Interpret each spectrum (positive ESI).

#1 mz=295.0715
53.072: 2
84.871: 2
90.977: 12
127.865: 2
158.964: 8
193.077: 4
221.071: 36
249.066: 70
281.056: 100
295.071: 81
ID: Assigned ions: 281.056 C15H9N2O4+, 249.066 C15H9N2O2+, 221.071 C14H9N2O+. Composition C16H11N2O4+; not identified further. Retention time: 514 s.

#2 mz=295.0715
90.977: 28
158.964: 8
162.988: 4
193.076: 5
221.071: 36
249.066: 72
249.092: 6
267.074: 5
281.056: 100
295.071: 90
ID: Main product ions: 281.056 C15H9N2O4+, 249.066 C15H9N2O2+, 221.071 C14H9N2O+, 193.076 C13H9N2+. Composition C16H11N2O4+; not identified further. Retention time: 537 s.

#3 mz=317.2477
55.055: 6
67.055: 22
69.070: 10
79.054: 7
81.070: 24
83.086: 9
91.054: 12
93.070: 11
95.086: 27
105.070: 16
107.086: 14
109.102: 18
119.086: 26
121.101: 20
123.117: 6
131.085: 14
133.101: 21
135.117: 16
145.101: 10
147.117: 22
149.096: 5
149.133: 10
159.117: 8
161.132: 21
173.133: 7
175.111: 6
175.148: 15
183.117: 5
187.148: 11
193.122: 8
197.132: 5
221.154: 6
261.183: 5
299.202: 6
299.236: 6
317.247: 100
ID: Assigned ions: 119.086 C9H11+, 95.086 C7H11+, 81.070 C6H9+, 67.055 C5H7+. Composition C21H33O2+; not identified further. Retention time: 463 s.

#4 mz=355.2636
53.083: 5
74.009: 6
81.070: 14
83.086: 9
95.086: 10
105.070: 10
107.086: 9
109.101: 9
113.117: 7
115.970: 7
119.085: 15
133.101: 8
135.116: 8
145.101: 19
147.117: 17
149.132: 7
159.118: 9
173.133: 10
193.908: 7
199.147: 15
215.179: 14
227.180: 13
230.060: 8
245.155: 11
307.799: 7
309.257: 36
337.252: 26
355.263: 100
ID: Peaks explained: 337.252 C24H33O+, 309.257 C23H33+. Composition C24H35O2+; not identified further. Retention time: 512 s.

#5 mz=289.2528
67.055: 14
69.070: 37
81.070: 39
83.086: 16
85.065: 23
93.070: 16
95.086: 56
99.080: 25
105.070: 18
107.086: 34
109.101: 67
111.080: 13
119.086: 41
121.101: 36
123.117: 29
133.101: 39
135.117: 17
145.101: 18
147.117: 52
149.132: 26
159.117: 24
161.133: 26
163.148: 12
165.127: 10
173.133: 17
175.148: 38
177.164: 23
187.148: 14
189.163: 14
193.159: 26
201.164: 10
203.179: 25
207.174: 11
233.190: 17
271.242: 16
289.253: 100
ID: Assigned ions: 147.117 C11H15+, 119.086 C9H11+, 109.101 C8H13+, 95.086 C7H11+. Composition C20H33O+; not identified further. Retention time: 474 s.

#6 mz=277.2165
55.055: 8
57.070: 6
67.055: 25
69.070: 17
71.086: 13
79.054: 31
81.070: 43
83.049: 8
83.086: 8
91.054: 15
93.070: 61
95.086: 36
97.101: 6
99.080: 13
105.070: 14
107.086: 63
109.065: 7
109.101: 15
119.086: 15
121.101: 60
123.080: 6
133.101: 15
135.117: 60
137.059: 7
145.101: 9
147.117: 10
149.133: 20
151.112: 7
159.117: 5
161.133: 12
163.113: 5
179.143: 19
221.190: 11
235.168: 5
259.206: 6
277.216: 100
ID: Peaks explained: 135.117 C10H15+, 121.101 C9H13+, 107.086 C8H11+, 93.070 C7H9+. Composition C18H29O2+; not identified further. Retention time: 453 s.

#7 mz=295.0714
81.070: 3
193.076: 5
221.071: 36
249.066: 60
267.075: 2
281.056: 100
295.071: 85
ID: Fragment formulas: 281.056 C15H9N2O4+, 249.066 C15H9N2O2+, 221.071 C14H9N2O+, 193.076 C13H9N2+. Composition C16H11N2O4+; not identified further. Retention time: 490 s.

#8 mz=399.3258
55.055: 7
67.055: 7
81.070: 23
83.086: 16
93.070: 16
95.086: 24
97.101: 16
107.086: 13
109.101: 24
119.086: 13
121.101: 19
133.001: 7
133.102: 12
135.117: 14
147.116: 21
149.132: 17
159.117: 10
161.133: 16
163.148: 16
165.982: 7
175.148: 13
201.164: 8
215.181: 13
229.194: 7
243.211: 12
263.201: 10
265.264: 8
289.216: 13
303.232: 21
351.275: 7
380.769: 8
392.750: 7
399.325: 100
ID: Peaks explained: 109.101 C8H13+, 95.086 C7H11+. Ion C27H43O2+, likely [M+H-2H2O]+ of C27H46O4; structure open. Retention time: 495 s.
Ranked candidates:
- 3beta,7beta-Dihydroxy-5beta-cholestan-26-oic acid, CC(CCCC(C)C1CCC2C3C(O)CC4CC(O)CCC4(C)C3CCC12C)C(=O)O as [M+H-2H2O]+: 20%
- 3-hydroxy-5-cholestenoic acid, CC(CCCC(C)C1CCC2C3CC=C4CC(O)CCC4(C)C3CCC12C)C(=O)O as [M+H-H2O]+: 20%
- not listed: 60%

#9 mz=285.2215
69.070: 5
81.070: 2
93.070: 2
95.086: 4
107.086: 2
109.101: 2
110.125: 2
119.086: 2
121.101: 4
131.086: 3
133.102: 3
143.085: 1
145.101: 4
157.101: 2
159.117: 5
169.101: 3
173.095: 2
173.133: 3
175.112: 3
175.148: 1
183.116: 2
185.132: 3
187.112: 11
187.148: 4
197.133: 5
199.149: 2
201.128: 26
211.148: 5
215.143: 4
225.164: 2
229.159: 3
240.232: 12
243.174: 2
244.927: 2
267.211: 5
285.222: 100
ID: Peaks explained: 267.211 C20H27+, 211.148 C16H19+, 201.128 C14H17O+, 197.133 C15H17+, 187.112 C13H15O+, 69.070 C5H9+. Composition C20H29O+; not identified further. Retention time: 457 s.

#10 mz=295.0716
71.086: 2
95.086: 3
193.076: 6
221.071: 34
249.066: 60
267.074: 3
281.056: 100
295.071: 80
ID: Main product ions: 281.056 C15H9N2O4+, 249.066 C15H9N2O2+. Composition C16H11N2O4+; not identified further. Retention time: 467 s.

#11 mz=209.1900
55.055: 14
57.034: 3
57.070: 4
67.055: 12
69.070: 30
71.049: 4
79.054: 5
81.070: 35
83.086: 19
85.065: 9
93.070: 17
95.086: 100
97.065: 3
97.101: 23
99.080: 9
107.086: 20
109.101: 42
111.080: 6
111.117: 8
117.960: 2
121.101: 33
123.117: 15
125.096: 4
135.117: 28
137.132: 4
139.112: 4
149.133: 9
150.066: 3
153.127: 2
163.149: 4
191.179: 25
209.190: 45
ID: Assigned ions: 135.117 C10H15+, 121.101 C9H13+, 109.101 C8H13+, 95.086 C7H11+, 81.070 C6H9+, 69.070 C5H9+. Composition C14H25O+; not identified further. Retention time: 493 s.

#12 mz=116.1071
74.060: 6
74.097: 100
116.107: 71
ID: Fragment formulas: 74.097 C4H12N+, 74.060 C3H8NO+. Composition C6H14NO+; not identified further. Class: Carboxylic acids and derivatives. Retention time: 682 s.

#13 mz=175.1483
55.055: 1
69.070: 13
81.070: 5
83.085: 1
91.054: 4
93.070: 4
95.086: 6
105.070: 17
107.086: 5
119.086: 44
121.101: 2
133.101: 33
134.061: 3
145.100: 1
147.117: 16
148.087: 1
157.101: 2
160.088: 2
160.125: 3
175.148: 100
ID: Peaks explained: 147.117 C11H15+, 133.101 C10H13+, 119.086 C9H11+, 105.070 C8H9+, 95.086 C7H11+, 69.070 C5H9+. Composition C13H19+; not identified further. Retention time: 488 s.
Ranked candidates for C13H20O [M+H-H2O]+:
- 2,5,5-trimethyl-1,3,6,7-tetrahydronaphthalen-2-ol, CC1(O)CC=C2C(=CCCC2(C)C)C1: 12%
- CC1=CC2=CC(O)CC(C)(C)C2CC1 (in silico): 3%
- not listed: 85%

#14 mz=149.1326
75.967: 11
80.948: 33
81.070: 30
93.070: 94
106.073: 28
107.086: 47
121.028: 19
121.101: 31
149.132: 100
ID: Composition C11H17+; not identified further. Retention time: 541 s.

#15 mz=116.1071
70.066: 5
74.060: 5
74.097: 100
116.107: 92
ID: Fragments: 74.097 C4H12N+, 74.060 C3H8NO+, 70.066 C4H8N+. Composition C6H14NO+; not identified further. Retention time: 610 s.

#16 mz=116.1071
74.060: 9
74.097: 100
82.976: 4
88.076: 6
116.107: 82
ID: Peaks explained: 88.076 C4H10NO+, 74.097 C4H12N+, 74.060 C3H8NO+. Composition C6H14NO+; not identified further. Retention time: 658 s.

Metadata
Source given for the study: environmental samples
MS platform: Q Exactive
Sample: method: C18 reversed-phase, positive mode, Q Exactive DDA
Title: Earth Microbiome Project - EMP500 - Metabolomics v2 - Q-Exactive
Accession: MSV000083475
